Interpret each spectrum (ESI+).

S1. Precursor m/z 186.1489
minor (≤ 10 %):
79.054 [C6H7+ (loss of C4H13NO2)] 81.070 [C6H9+ (loss of C4H11NO2)] 95.049 100.076 [C5H10NO+ (loss of C5H10O)] 109.065 111.080 112.076 112.112 [C7H14N+ (loss of C3H6O2)] 136.112 [C9H14N+ (loss of CH6O2)]
major (> 10 %):
91.054 [C7H7+ (loss of C3H13NO2)] 93.070 [C7H9+ (loss of C3H11NO2)] 95.086 [C7H11+ (loss of C3H9NO2)] 109.101 [C8H13+ (loss of C2H7NO2)] 119.086 [C9H11+ (loss of CH9NO2)] 134.096 [C9H12N+ (loss of CH8O2)] 137.096 [C9H13O+ (loss of CH7NO)] 154.123 [C9H16NO+ (loss of CH4O)] 186.149 [precursor]
ID: Composition C10H20NO2+; not identified further. Eluted at 354 s.

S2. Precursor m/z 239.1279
minor (≤ 10 %):
79.054 [C6H7+ (loss of C7H12O4)] 81.070 [C6H9+ (loss of C7H10O4)] 93.070 [C7H9+ (loss of C6H10O4)] 95.049 95.086 [C7H11+ (loss of C6H8O4)] 97.065 [C6H9O+ (loss of C7H10O3)] 99.044 105.070 [C8H9+ (loss of C5H10O4)] 107.086 [C8H11+ (loss of C5H8O4)] 109.065 [C7H9O+ (loss of C6H10O3)] 109.101 111.044 119.086 [C9H11+ (loss of C4H8O4)] 121.101 123.044 123.081 [C8H11O+ (loss of C5H8O3)] 133.101 [C10H13+ (loss of C3H6O4)] 135.080 137.096 [C9H13O+ (loss of C4H6O3)] 147.117 [C11H15+ (loss of C2H4O4)] 151.039 151.075 [C9H11O2+ (loss of C4H8O2)] 151.112 157.101 [C12H13+ (loss of CH6O4)] 161.096 [C11H13O+ (loss of C2H6O3)] 165.091 165.127 179.107 [C11H15O2+ (loss of C2H4O2)] 193.122 [C12H17O2+ (loss of CH2O2)] 221.151
major (> 10 %):
125.060 [C7H9O2+ (loss of C6H10O2)] 137.060 [C8H9O2+ (loss of C5H10O2)] 175.112 [C12H15O+ (loss of CH2O2 + H2O)] 203.107 [C13H15O2+ (loss of 2 H2O)] 221.117 [C13H17O3+ (loss of H2O)] 239.127 [precursor]
ID: Composition C13H19O4+; not identified further. Eluted at 355 s.

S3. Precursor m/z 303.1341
minor (≤ 10 %):
81.070 [C6H9+] 93.070 [C7H9+] 95.049 [C6H7O+] 95.086 [C7H11+] 105.070 [C8H9+ (loss of C8H10N2O4)] 107.086 [C8H11+ (loss of C8H8N2O4)] 109.065 [C7H9O+ (loss of C9H10N2O3)] 119.086 [C9H11+ (loss of C7H8N2O4)] 121.101 123.080 [C8H11O+ (loss of C8H8N2O3)] 133.101 [C10H13+ (loss of C6H6N2O4)] 135.080 [C9H11O+ (loss of C7H8N2O3)] 145.101 [C11H13+ (loss of C5H6N2O4)] 147.117 [C11H15+ (loss of C5H4N2O4)] 157.101 [C12H13+ (loss of C4H6N2O4)] 159.081 [C11H11O+ (loss of C5H8N2O3)] 161.096 [C11H13O+ (loss of C5H6N2O3)] 163.112 [C11H15O+ (loss of C5H4N2O3)] 171.117 [C13H15+ (loss of C3H4N2O4)] 173.096 [C12H13O+ (loss of C4H6N2O3)] 187.075 [C12H11O2+ (loss of C4H8N2O2)] 197.133 [C15H17+ (loss of CH2N2O4)] 243.138 250.152 257.100 257.154 268.163
major (> 10 %):
121.065 [C8H9O+ (loss of C8H10N2O3)] 151.039 [C8H7O3+ (loss of C8H12N2O)] 229.134 [C14H17N2O+ (loss of C2H2O3)] 243.113 [C14H15N2O2+ (loss of C2H4O2)] 247.097 [C14H15O4+ (loss of C2H4N2)] 257.129 [C15H17N2O2+ (loss of CH2O2)] 285.124 [C16H17N2O3+ (loss of H2O)] 285.150 303.131 [precursor]
ID: Ion C16H19N2O4+, likely [M+H]+ of C16H18N2O4; structure open. Eluted at 359 s.
Candidates for C16H18N2O4 [M+H]+, with the chance of each: C=CC1=C(C)C(=CC2=C(C)C(CCC(=O)O)C(=O)N2)NC1=O 0.07; C=CC1=C(C)C(=O)NC1=CC1=C(C)C(CCC(=O)O)C(=O)N1 0.06; other 0.87

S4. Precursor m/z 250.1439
minor (≤ 10 %):
91.054 [C7H7+ (loss of C7H13NO3)] 119.049 [C8H7O+ (loss of C6H13NO2)]
major (> 10 %):
118.065 [C8H8N+ (loss of C6H12O3)] 136.076 [C8H10NO+ (loss of C6H10O2)] 232.133 [C14H18NO2+ (loss of H2O)] 250.144 [precursor]
ID: Composition C14H20NO3+; not identified further. Eluted at 367 s.

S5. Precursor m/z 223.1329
major (> 10 %):
81.070 [C6H9+ (loss of C7H10O3)] 83.086 [C6H11+ (loss of C7H8O3)] 91.054 [C7H7+ (loss of C6H12O3)] 93.070 [C7H9+ (loss of C6H10O3)] 95.086 [C7H11+ (loss of C6H8O3)] 97.065 [C6H9O+ (loss of C7H10O2)] 105.070 [C8H9+ (loss of C5H10O3)] 107.086 [C8H11+ (loss of C5H8O3)] 109.065 [C7H9O+ (loss of C6H10O2)] 109.101 [C8H13+ (loss of C5H6O3)] 119.086 [C9H11+ (loss of C4H8O3)] 121.065 [C8H9O+ (loss of C5H10O2)] 121.101 123.080 [C8H11O+ (loss of C5H8O2)] 125.060 [C7H9O2+ (loss of C6H10O)] 125.096 [C8H13O+ (loss of C5H6O2)] 131.086 [C10H11+ (loss of C3H8O3)] 135.081 [C9H11O+ (loss of C4H8O2)] 135.117 [C10H15+ (loss of C3H4O3)] 137.096 [C9H13O+ (loss of C4H6O2)] 139.075 [C8H11O2+ (loss of C5H8O)] 145.101 [C11H13+ (loss of C2H6O3)] 147.081 [C10H11O+ (loss of C3H8O2)] 149.096 [C10H13O+ (loss of C3H6O2)] 159.117 [C12H15+ (loss of CH2O2 + H2O)] 163.075 [C10H11O2+ (loss of C3H8O)] 163.112 [C11H15O+ (loss of C2H4O2)] 165.091 [C10H13O2+ (loss of C3H6O)] 167.070 [C9H11O3+ (loss of C4H8)] 177.091 [C11H13O2+ (loss of C2H6O)] 177.127 [C12H17O+ (loss of CH2O2)] 181.122 [C11H17O2+ (loss of C2H2O)] 187.112 [C13H15O+ (loss of 2 H2O)] 205.007 205.122 [C13H17O2+ (loss of H2O)] 223.132 [precursor]
ID: Composition C13H19O3+; not identified further. Eluted at 364 s.

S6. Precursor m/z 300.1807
major (> 10 %):
86.060 93.070 [C7H9+] 95.086 [C7H11+] 107.086 [C8H11+ (loss of C7H15NO5)] 109.101 [C8H13+ (loss of C7H13NO5)] 115.039 [C5H7O3+ (loss of C10H19NO2)] 119.086 [C9H11+ (loss of C6H15NO5)] 121.101 133.101 [C10H13+ (loss of C5H13NO5)] 137.096 [C9H13O+ (loss of C6H13NO4)] 145.101 [C11H13+ (loss of C4H13NO5)] 149.096 [C10H13O+ (loss of C5H13NO4)] 159.117 [C12H15+ (loss of C3H11NO5)] 168.066 [C8H10NO3+ (loss of C7H16O2)] 174.055 177.091 179.107 [C11H15O2+ (loss of C4H11NO3)] 187.112 [C13H15O+ (loss of C2H11NO4)] 191.107 [C12H15O2+ (loss of C3H11NO3)] 198.112 [C10H16NO3+ (loss of C5H10O2)] 201.127 [C14H17O+ (loss of CH9NO4)] 205.086 [C12H13O3+ (loss of C3H13NO2)] 205.122 [C13H17O2+ (loss of C2H9NO3)] 219.103 219.138 [C14H19O2+ (loss of CH7NO3)] 223.133 [C13H19O3+ (loss of C2H7NO2)] 229.122 [C15H17O2+ (loss of H9NO3)] 230.139 [C11H20NO4+ (loss of C4H6O)] 237.112 [C13H17O4+ (loss of C2H9NO)] 237.149 [C14H21O3+ (loss of CH5NO2)] 247.133 [C15H19O3+ (loss of 2 H2O + NH3)] 265.108 265.144 [C15H21O4+ (loss of H2O + NH3)] 282.205 283.118 283.154 [C15H23O5+ (loss of NH3)]
ID: Composition C15H26NO5+; not identified further. Eluted at 358 s.

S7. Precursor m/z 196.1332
minor (≤ 10 %):
136.076 150.127
major (> 10 %):
150.091 [C9H12NO+ (loss of C2H6O)] 178.123 [C11H16NO+ (loss of H2O)] 196.133 [precursor]
ID: Composition C11H18NO2+; not identified further. Eluted at 370 s.

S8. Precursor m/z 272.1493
minor (≤ 10 %):
91.054 105.070 121.101 131.086 [C10H11+ (loss of C3H11NO5)] 153.091 [C9H13O2+ (loss of C4H9NO3)]
major (> 10 %):
107.086 [C8H11+ (loss of C5H11NO5)] 135.080 [C9H11O+ (loss of C4H11NO4)] 149.096 [C10H13O+ (loss of C3H9NO4)] 177.091 [C11H13O2+ (loss of C2H9NO3)] 195.102 [C11H15O3+ (loss of C2H7NO2)]
ID: Composition C13H22NO5+; not identified further. Eluted at 353 s.

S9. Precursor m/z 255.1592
minor (≤ 10 %):
93.070 [C7H9+ (loss of C7H14O4)] 107.086 [C8H11+ (loss of C6H12O4)] 111.044 [C6H7O2+ (loss of C8H16O2)] 121.101 131.086 [C10H11+ (loss of C4H12O4)] 135.080 [C9H11O+ (loss of C5H12O3)] 135.117 145.101 [C11H13+ (loss of C3H10O4)] 149.096 [C10H13O+ (loss of C4H10O3)] 151.112 153.091 [C9H13O2+ (loss of C5H10O2)] 159.117 [C12H15+ (loss of C2H8O4)] 177.092
major (> 10 %):
173.133 [C13H17+ (loss of CH6O4)] 177.127 [C12H17O+ (loss of C2H6O3)] 191.143 [C13H19O+ (loss of CH2O2 + H2O)] 219.138 [C14H19O2+ (loss of 2 H2O)] 237.149 [C14H21O3+ (loss of H2O)]
ID: Ion C14H23O4+, likely [M+H]+ of C14H22O4; structure open. Eluted at 360 s.

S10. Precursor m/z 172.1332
minor (≤ 10 %):
81.070 [C6H9+ (loss of C3H9NO2)] 83.086 [C6H11+ (loss of C3H7NO2)] 91.054 95.086 [C7H11+ (loss of C2H7NO2)] 111.080 [C7H11O+ (loss of C2H7NO)] 119.086 [C9H11+ (loss of 2 H2O + NH3)] 137.096 [C9H13O+ (loss of H2O + NH3)] 172.133 [precursor]
major (> 10 %):
109.101 [C8H13+ (loss of CH5NO2)] 155.107 [C9H15O2+ (loss of NH3)]
ID: Ion C9H18NO2+, likely [M+NH4]+ of C9H14O2; structure open. Eluted at 354 s.

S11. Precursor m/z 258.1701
minor (≤ 10 %):
79.054 [C6H7+ (loss of C7H17NO4)] 81.070 91.054 [C7H7+ (loss of C6H17NO4)] 95.086 [C7H11+ (loss of C6H13NO4)] 97.065 [C6H9O+ (loss of C7H15NO3)] 109.065 [C7H9O+ (loss of C6H15NO3)] 117.070 [C9H9+ (loss of C4H15NO4)] 121.065 130.078 137.096 [C9H13O+ (loss of C4H11NO3)] 138.091 139.112 143.086 [C11H11+ (loss of C2H13NO4)] 151.076 165.091 [C10H13O2+ (loss of C3H11NO2)] 205.122 [C13H17O2+ (loss of 2 H2O + NH3)] 241.144
major (> 10 %):
93.070 [C7H9+ (loss of C6H15NO4)] 95.049 [C6H7O+ (loss of C7H17NO3)] 105.070 [C8H9+ (loss of C5H15NO4)] 107.086 [C8H11+ (loss of C5H13NO4)] 119.086 [C9H11+ (loss of C4H13NO4)] 121.101 123.080 [C8H11O+ (loss of C5H13NO3)] 125.096 [C8H13O+ (loss of C5H11NO3)] 135.117 [C10H15+ (loss of C3H9NO4)] 145.101 [C11H13+ (loss of C2H11NO4)] 148.088 [C10H12O+•] 163.112 [C11H15O+ (loss of C2H9NO3)] 181.122 [C11H17O2+ (loss of C2H7NO2)] 223.133 [C13H19O3+ (loss of H2O + NH3)]
ID: Composition C13H24NO4+; not identified further. Eluted at 368 s.

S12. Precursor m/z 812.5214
minor (≤ 10 %):
81.070 [C6H9+] 113.096 [C7H13O+] 131.070 [C6H11O3+] 143.107 [C8H15O2+]
major (> 10 %):
87.044 [C4H7O2+] 89.060 [C4H9O2+] 99.081 [C6H11O+] 133.086 [C6H13O3+] 177.112 [C8H17O4+]
ID: Ion C36H78NO18+, likely [M+NH4]+ of C36H74O18; structure open. Class: Organooxygen compounds. Eluted at 363 s.
Candidates for C36H74O18 [M+NH4]+, with the chance of each: CCC(COCCOCCOCCOCCOCCO)(COCCOCCOCCOCCOCCO)COCCOCCOCCOCCOCCO 0.30; CCC(COCCOCCOCCOCCO)(COCCOCCOCCOCCO)COCCOCCOCCOCCOCCOCCOCCO (in silico) 0.05; CCC(CO)(COCCOCCOCCOCCOCCOCCOCCO)COCCOCCOCCOCCOCCOCCOCCOCCO (in silico) 0.04; other 0.61

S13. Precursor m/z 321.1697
major (> 10 %):
81.070 [C6H9+] 93.070 [C7H9+] 95.049 [C6H7O+] 95.086 [C7H11+] 105.070 [C8H9+] 107.086 [C8H11+] 109.065 [C7H9O+] 119.086 [C9H11+] 121.101 123.081 [C8H11O+ (loss of C10H14O4)] 131.086 [C10H11+ (loss of C8H14O5)] 133.101 [C10H13+ (loss of C8H12O5)] 135.080 [C9H11O+ (loss of C9H14O4)] 145.101 [C11H13+ (loss of C7H12O5)] 151.076 [C9H11O2+ (loss of C9H14O3)] 157.101 [C12H13+ (loss of C6H12O5)] 159.117 [C12H15+ (loss of C6H10O5)] 161.096 [C11H13O+ (loss of C7H12O4)] 173.096 [C12H13O+ (loss of C6H12O4)] 173.133 [C13H17+ (loss of C5H8O5)] 175.112 [C12H15O+ (loss of C6H10O4)] 187.112 [C13H15O+ (loss of C5H10O4)] 201.127 [C14H17O+ (loss of C4H8O4)] 215.144 [C15H19O+ (loss of C3H6O4)] 229.097 229.122 [C15H17O2+ (loss of C3H8O3)] 243.138 [C16H19O2+ (loss of C2H6O3)] 247.110 257.154 [C17H21O2+ (loss of CH2O2 + H2O)] 261.149 [C16H21O3+ (loss of C2H4O2)] 275.165 [C17H23O3+ (loss of CH2O2)] 285.149 [C18H21O3+ (loss of 2 H2O)] 289.119 303.124 303.160 [C18H23O4+ (loss of H2O)] 321.171 [precursor]
ID: Composition C18H25O5+; not identified further. Eluted at 368 s.

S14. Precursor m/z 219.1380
minor (≤ 10 %):
81.070 [C6H9+ (loss of C8H10O2)] 91.054 [C7H7+ (loss of C7H12O2)] 93.070 [C7H9+ (loss of C7H10O2)] 95.049 [C6H7O+ (loss of C8H12O)] 95.086 [C7H11+ (loss of C7H8O2)] 96.089 107.086 [C8H11+ (loss of C6H8O2)] 117.070 [C9H9+ (loss of C5H10O2)] 121.101 123.080 [C8H11O+ (loss of C6H8O)] 124.084 133.101 [C10H13+ (loss of C4H6O2)] 135.080 [C9H11O+ (loss of C5H8O)] 143.086 [C11H11+ (loss of C3H8O2)] 152.079 158.109 159.056 161.096 [C11H13O+ (loss of C3H6O)] 163.075 [C10H11O2+ (loss of C4H8)] 177.091 [C11H13O2+ (loss of C3H6)] 184.105 191.107 [C12H15O2+ (loss of C2H4)] 201.090 201.127 [C14H17O+ (loss of H2O)]
major (> 10 %):
105.070 [C8H9+ (loss of C6H10O2)] 119.086 [C9H11+ (loss of C5H8O2)] 131.086 [C10H11+ (loss of C4H8O2)] 145.101 [C11H13+ (loss of C3H6O2)] 156.110 159.081 [C11H11O+ (loss of C3H8O)] 159.117 [C12H15+ (loss of C2H4O2)] 173.097 [C12H13O+ (loss of C2H6O)] 173.133 [C13H17+ (loss of CH2O2)] 187.112 [C13H15O+ (loss of CH4O)] 191.143 [C13H19O+ (loss of CO)] 219.138 [precursor]
ID: Composition C14H19O2+; not identified further. Eluted at 361 s.

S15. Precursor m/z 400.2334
major (> 10 %):
89.060 [C4H9O2+] 99.044 [C5H7O2+] 103.039 [C4H7O3+] 107.086 [C8H11+] 119.086 [C9H11+] 133.086 [C6H13O3+] 135.080 [C9H11O+] 161.096 [C11H13O+] 165.091 [C10H13O2+] 187.112 [C13H15O+] 205.122 [C13H17O2+ (loss of C7H17NO5)] 233.117 245.117 257.153 [C17H21O2+ (loss of C3H13NO5)] 259.133 273.148 [C17H21O3+ (loss of C3H13NO4)] 275.164 [C17H23O3+ (loss of C3H11NO4)] 283.169 [C19H23O2+ (loss of CH11NO5)] 287.127 [C17H19O4+ (loss of C3H15NO3)] 293.176 301.143 [C18H21O4+ (loss of C2H13NO3)] 301.179 [C19H25O3+ (loss of CH9NO4)] 303.159 [C18H23O4+ (loss of C2H11NO3)] 305.137 311.163 319.153 319.190 [C19H27O4+ (loss of CH7NO3)] 329.137 329.174 [C20H25O4+ (loss of H9NO3)] 337.164 [C18H25O6+ (loss of C2H9NO)] 339.180 [C18H27O6+ (loss of C2H7NO)] 347.147 347.185 [C20H27O5+ (loss of 2 H2O + NH3)] 365.158 365.196 [C20H29O6+ (loss of H2O + NH3)] 383.169
ID: Ion C20H34NO7+, likely [M+NH4]+ of C20H30O7; structure open. Eluted at 363 s.

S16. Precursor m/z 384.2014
major (> 10 %):
99.044 [C5H7O2+] 101.060 [C5H9O2+] 107.086 [C8H11+] 109.065 [C7H9O+] 119.085 [C9H11+] 133.101 [C10H13+] 149.096 [C10H13O+] 157.101 [C12H13+] 159.117 [C12H15+] 161.096 [C11H13O+] 171.117 [C13H15+] 203.107 [C13H15O2+ (loss of C6H15NO5)] 229.122 243.138 [C16H19O2+ (loss of C3H11NO5)] 257.118 [C16H17O3+ (loss of C3H13NO4)] 257.154 [C17H21O2+ (loss of C2H9NO5)] 261.149 [C16H21O3+ (loss of C3H9NO4)] 271.133 [C17H19O3+ (loss of C2H11NO4)] 275.128 [C16H19O4+ (loss of C3H11NO3)] 285.149 [C18H21O3+ (loss of CH9NO4)] 289.144 [C17H21O4+ (loss of C2H9NO3)] 303.123 [C17H19O5+ (loss of C2H11NO2)] 303.159 [C18H23O4+ (loss of CH7NO3)] 307.154 [C17H23O5+ (loss of C2H7NO2)] 313.143 [C19H21O4+ (loss of H9NO3)] 313.180 321.133 [C17H21O6+ (loss of C2H9NO)] 321.170 [C18H25O5+ (loss of CH5NO2)] 331.117 331.154 [C19H23O5+ (loss of 2 H2O + NH3)] 331.191 349.128 349.165 [C19H25O6+ (loss of H2O + NH3)] 349.201 367.138 367.176 [C19H27O7+ (loss of NH3)]
ID: Ion C19H30NO7+, likely [M+NH4]+ of C19H26O7; structure open. Eluted at 365 s.

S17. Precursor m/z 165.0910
minor (≤ 10 %):
81.070 93.070 [C7H9+ (loss of C3H4O2)] 95.086 [C7H11+ (loss of C3H2O2)] 105.070 [C8H9+ (loss of C2H4O2)] 109.101 117.070 119.049 [C8H7O+ (loss of C2H6O)] 137.096 [C9H13O+ (loss of CO)]
major (> 10 %):
91.054 [C7H7+ (loss of C3H6O2)] 119.086 [C9H11+ (loss of CH2O2)] 120.053 123.081 [C8H11O+ (loss of C2H2O)] 147.081 [C10H11O+ (loss of H2O)] 165.091 [precursor]
ID: Composition C10H13O2+; not identified further. Eluted at 357 s.

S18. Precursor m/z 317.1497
minor (≤ 10 %):
93.070 106.065 121.065 132.081 [C9H10N+ (loss of C8H11NO4)] 134.060 [C8H8NO+ (loss of C9H13NO3)] 149.084 176.071 [C10H10NO2+ (loss of C7H11NO2)] 191.107 229.135 257.128 [C15H17N2O2+ (loss of C2H4O2)] 289.155
major (> 10 %):
136.076 [C8H10NO+ (loss of C9H11NO3)] 148.076 [C9H10NO+ (loss of C8H11NO3)] 166.087 [C9H12NO2+ (loss of C8H9NO2)] 174.092 [C11H12NO+ (loss of C6H9NO3)] 194.081 [C10H12NO3+ (loss of C7H9NO)] 271.145 [C16H19N2O2+ (loss of CH2O2)] 299.138 [C17H19N2O3+ (loss of H2O)]
ID: Composition C17H21N2O4+; not identified further. Eluted at 356 s.

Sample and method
Source given for the study: environmental samples
Mass spectrometer: Q Exactive
Study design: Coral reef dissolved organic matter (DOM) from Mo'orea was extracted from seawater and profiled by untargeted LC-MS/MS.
Material: seawater DOM (PPL extract)
Method: Q Exactive LC-MS/MS, PPL extract
Setting: coral reef, Mo'orea
Title: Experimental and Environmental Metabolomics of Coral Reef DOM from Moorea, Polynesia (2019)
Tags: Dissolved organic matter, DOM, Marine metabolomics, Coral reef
